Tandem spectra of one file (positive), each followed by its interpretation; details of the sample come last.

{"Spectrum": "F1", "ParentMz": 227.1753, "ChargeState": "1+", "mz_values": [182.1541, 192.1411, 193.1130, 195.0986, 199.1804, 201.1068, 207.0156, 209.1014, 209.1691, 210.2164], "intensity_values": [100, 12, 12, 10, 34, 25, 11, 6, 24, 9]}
Ion formula C12H23N2O2+; adduct and structure open. Eluted at 3.3 min.
Peak formulas, by exact mass: 182.1541 C11H20NO+ loss of CH3NO | 199.1804 C11H23N2O+ loss of CO

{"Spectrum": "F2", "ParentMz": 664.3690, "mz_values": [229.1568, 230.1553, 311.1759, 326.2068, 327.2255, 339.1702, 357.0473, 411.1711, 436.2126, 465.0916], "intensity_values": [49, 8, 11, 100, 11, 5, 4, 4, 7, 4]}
No confident match or formula. Eluted at 3.7 min.

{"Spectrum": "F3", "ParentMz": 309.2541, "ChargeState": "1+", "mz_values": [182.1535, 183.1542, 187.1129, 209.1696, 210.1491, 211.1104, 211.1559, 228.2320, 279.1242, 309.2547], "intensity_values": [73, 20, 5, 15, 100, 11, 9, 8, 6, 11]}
C18H33N2O2+; most likely C18H32N2O2 as [M+H]+. No structure assigned. Eluted at 4.8 min.
Peak formulas, by exact mass: 182.1535 C11H20NO+ | 210.1491 C12H20NO2+ loss of C6H13N | 228.2320 C14H30NO+ loss of C4H3NO | 309.2547 C18H33N2O2+ precursor
Chance of each structure for C18H32N2O2 [M+H]+: CC=CC(=O)N(CCCC)C(CC)C(=O)NC1CCCCC1: 0.13 | something else: 0.87

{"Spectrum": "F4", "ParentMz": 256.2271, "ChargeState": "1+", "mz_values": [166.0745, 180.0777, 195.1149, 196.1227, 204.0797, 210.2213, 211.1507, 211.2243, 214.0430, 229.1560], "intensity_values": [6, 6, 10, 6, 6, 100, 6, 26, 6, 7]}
Ion formula C15H30NO2+; adduct and structure open. Eluted at 5.2 min.
Peak formulas, by exact mass: 210.2213 C14H28N+ loss of CH2O2

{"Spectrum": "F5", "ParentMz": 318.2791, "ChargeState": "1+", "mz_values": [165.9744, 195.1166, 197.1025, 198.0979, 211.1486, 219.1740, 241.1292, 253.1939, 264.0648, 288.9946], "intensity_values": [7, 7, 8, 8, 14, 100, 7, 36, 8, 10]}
Ion formula C21H36NO+; adduct and structure open. Eluted at 5.7 min.
Peak formulas, by exact mass: 219.1740 C15H23O+ loss of C6H13N

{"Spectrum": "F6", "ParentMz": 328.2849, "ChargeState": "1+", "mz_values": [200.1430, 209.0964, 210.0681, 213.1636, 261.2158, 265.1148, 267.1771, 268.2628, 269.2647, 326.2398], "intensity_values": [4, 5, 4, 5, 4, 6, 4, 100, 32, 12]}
Ion formula C19H38NO3+; adduct and structure open. Eluted at 5.8 min.
Peak formulas, by exact mass: 268.2628 C17H34NO+ loss of C2H4O2

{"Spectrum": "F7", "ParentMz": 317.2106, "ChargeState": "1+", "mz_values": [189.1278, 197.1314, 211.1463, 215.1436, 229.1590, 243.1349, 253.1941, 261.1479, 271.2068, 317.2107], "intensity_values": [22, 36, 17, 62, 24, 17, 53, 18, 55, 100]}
Ion formula C20H29O3+; adduct and structure open. Eluted at 6.2 min.
Peak formulas, by exact mass: 189.1278 C13H17O+ | 197.1314 C15H17+ | 215.1436 C15H19O+ | 229.1590 C16H21O+ loss of C4H8O2 | 253.1941 C19H25+ loss of CH2O2 + H2O | 261.1479 C16H21O3+ loss of C4H8 | 317.2107 C20H29O3+ precursor
Chance of each structure for C20H28O3 [M+H]+: 7-oxo-13-epi-pimara-8,15-dien-18-oic acid, C=CC1(C)CCC2=C(C1)C(=O)CC1C(C)(C(=O)O)CCCC21C: 0.10 | something else: 0.90

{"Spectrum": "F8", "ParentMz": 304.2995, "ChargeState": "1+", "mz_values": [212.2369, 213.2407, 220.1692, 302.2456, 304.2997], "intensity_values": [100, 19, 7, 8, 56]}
Ion formula C21H38N+; adduct and structure open. Class: Benzene and substituted derivatives. Eluted at 6.4 min.
Peak formulas, by exact mass: 212.2369 C14H30N+ loss of C7H8 | 304.2997 C21H38N+ precursor

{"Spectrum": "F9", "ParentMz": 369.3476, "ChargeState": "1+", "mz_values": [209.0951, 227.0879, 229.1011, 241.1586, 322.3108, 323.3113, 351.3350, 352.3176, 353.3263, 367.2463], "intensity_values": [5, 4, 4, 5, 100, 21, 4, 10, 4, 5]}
Ion formula C22H45N2O2+; adduct and structure open. Eluted at 6.4 min.
Peak formulas, by exact mass: 322.3108 C21H40NO+ loss of CH5NO | 351.3350 C22H43N2O+ loss of H2O

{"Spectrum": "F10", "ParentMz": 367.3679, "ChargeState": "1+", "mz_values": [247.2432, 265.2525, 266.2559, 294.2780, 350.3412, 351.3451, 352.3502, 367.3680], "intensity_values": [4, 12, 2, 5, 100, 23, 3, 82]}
C23H47N2O+; most likely C23H46N2O as [M+H]+. No structure assigned. Eluted at 6.7 min.
Peak formulas, by exact mass: 265.2525 C18H33O+ | 294.2780 C19H36NO+ loss of C4H11N | 350.3412 C23H44NO+ loss of NH3 | 367.3680 C23H47N2O+ precursor

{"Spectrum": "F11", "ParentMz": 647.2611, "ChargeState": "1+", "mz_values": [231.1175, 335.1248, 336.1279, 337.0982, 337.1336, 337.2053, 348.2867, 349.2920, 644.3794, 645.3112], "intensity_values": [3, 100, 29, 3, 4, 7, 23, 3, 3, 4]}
Ion formula C38H40NaO8+; adduct and structure open. Eluted at 7.0 min.
Peak formulas, by exact mass: 335.1248 C19H20NaO4+

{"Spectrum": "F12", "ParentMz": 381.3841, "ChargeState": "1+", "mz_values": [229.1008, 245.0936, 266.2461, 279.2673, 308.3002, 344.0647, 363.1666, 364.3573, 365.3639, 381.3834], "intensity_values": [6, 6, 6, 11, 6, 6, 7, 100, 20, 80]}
C24H49N2O+; most likely C24H48N2O as [M+H]+. No structure assigned. Eluted at 7.1 min.
Peak formulas, by exact mass: 279.2673 C19H35O+ | 364.3573 C24H46NO+ loss of NH3 | 381.3834 C24H49N2O+ precursor

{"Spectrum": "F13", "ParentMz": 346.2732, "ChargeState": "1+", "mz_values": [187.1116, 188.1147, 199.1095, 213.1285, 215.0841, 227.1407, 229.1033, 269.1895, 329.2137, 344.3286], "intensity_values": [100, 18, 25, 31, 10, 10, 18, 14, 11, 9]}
Ion formula C22H36NO2+; adduct and structure open. Eluted at 7.3 min.
Peak formulas, by exact mass: 187.1116 C13H15O+ | 269.1895 C19H25O+ loss of C3H11NO

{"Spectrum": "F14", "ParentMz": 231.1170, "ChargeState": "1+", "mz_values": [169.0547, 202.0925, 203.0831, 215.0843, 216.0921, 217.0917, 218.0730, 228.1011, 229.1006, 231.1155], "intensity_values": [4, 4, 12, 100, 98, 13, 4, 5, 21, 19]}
Ion formula C18H15+; adduct and structure open. Eluted at 7.7 min.
Peak formulas, by exact mass: 215.0843 C17H11+ loss of CH4 | 216.0921 C17H12+• | 231.1155 C18H15+ precursor

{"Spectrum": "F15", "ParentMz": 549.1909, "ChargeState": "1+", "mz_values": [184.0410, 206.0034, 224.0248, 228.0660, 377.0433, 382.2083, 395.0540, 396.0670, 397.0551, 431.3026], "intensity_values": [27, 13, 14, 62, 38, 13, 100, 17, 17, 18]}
Ion C25H23F2N10O3+; neutral C25H22F2N10O3, RDBE 19; structure open. Eluted at 8.4 min.
Peak formulas, by exact mass: 184.0410 C8H7FNO3+ | 228.0660 C13H10NO3+

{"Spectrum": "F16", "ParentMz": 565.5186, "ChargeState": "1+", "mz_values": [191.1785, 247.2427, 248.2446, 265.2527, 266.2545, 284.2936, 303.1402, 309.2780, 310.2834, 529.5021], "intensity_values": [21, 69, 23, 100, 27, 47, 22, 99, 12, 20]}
Ion formula C36H69O4+; adduct and structure open. Class: Fatty Acyls. Eluted at 8.6 min.
Peak formulas, by exact mass: 191.1785 C14H23+ | 247.2427 C18H31+ | 265.2527 C18H33O+ | 309.2780 C20H37O2+

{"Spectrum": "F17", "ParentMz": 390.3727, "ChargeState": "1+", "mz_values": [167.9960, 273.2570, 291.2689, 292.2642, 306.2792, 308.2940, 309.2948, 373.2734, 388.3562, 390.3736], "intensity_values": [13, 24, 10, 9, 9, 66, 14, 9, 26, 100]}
Ion formula C26H48NO+; adduct and structure open. Eluted at 9.5 min.
Peak formulas, by exact mass: 273.2570 C20H33+ | 291.2689 C20H35O+ loss of C6H13N | 292.2642 C19H34NO+ loss of C7H14 | 306.2792 C20H36NO+ loss of C6H12 | 308.2940 C20H38NO+ loss of C6H10 | 390.3736 C26H48NO+ precursor

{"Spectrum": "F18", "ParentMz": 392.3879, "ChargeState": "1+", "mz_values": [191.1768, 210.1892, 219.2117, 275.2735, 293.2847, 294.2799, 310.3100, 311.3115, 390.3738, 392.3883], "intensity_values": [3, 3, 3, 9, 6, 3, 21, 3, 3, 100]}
C26H50NO+; most likely C26H49NO as [M+H]+. No structure assigned. Eluted at 9.8 min.
Peak formulas, by exact mass: 275.2735 C20H35+ | 293.2847 C20H37O+ loss of C6H13N | 294.2799 C19H36NO+ loss of C7H14 | 310.3100 C20H40NO+ loss of C6H10 | 392.3883 C26H50NO+ precursor

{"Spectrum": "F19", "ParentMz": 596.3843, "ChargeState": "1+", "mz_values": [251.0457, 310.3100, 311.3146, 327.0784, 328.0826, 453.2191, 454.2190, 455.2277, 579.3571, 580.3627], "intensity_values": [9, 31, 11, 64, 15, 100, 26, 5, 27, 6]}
Ion formula C36H55NO4P+; adduct and structure open. Eluted at 10.5 min.
Peak formulas, by exact mass: 251.0457 C12H12O4P+ | 310.3100 C20H40NO+ | 327.0784 C18H16O4P+ | 453.2191 C27H34O4P+ | 579.3571 C36H52O4P+ loss of NH3

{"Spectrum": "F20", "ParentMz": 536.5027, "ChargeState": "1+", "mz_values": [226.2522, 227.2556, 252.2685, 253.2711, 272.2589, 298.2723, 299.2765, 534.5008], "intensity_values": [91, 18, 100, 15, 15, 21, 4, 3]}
Ion formula C34H66NO3+; adduct and structure open. Eluted at 10.9 min.
Peak formulas, by exact mass: 226.2522 C15H32N+ | 252.2685 C17H34N+ | 272.2589 C16H34NO2+ | 298.2723 C18H36NO2+
Chance of each structure for C34H65NO3 [M+H]+: 2-(hexadecanoylamino)octadec-4-enoic acid, CCCCCCCCCCCCCC=CCC(NC(=O)CCCCCCCCCCCCCCC)C(=O)O: 0.28 | N-[(1E,3E)-1,2-dihydroxyoctadeca-1,3-dienyl]hexadecanamide, CCCCCCCCCCCCCCC=CC(O)=C(O)NC(=O)CCCCCCCCCCCCCCC: 0.04 | CCCCCCCCC=CCCCCCCCC(=O)NC(CCCCCCCCCCCCCC)C(=O)O (in silico): 0.03 | something else: 0.65

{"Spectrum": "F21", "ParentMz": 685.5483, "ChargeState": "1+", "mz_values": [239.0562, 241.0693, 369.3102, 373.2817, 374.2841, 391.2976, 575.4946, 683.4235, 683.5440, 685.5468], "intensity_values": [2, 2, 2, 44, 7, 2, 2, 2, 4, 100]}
Ion formula C40H74N2NaO5+; adduct and structure open. Eluted at 11.1 min.
Peak formulas, by exact mass: 373.2817 C21H38N2NaO2+ | 685.5468 C40H74N2NaO5+ precursor
Chance of each structure for C40H74N2O5 [M+Na]+: Cepaciamide A, CCCCCCCCCCCCCC(CC(=O)NC1CCCNC1=O)OC(=O)C(O)CCC1CC1CCCCCCCCCCCC: 0.15 | CCCCCCCCCCCCCC(CC(=O)NC1CCCNC1=O)OC(=O)C(O)CCCCCCCCC1CC1CCCCCC: 0.11 | something else: 0.74

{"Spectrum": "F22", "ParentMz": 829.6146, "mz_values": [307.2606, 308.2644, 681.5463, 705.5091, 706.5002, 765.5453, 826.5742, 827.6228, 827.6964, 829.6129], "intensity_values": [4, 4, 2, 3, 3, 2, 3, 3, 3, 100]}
No annotation. Eluted at 11.3 min.

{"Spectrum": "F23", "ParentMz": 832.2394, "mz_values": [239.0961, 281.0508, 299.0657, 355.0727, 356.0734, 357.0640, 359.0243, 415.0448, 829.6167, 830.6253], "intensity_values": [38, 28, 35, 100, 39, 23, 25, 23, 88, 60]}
Unassigned. Eluted at 11.5 min.

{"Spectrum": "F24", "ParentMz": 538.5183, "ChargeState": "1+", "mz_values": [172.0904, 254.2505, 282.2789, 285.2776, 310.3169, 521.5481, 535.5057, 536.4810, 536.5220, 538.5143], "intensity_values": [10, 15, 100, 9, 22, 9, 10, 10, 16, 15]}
Ion formula C34H68NO3+; adduct and structure open. Class: Fatty Acyls. Eluted at 12.0 min.
Peak formulas, by exact mass: 282.2789 C18H36NO+ | 285.2776 C18H37O2+ | 538.5143 C34H68NO3+ precursor

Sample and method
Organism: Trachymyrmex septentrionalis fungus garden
MS platform: maXis
Material: fungus garden
Method: C18 reversed phase, ESI, maXis Q-TOF
Extract: dichloromethane/methanol
Dataset: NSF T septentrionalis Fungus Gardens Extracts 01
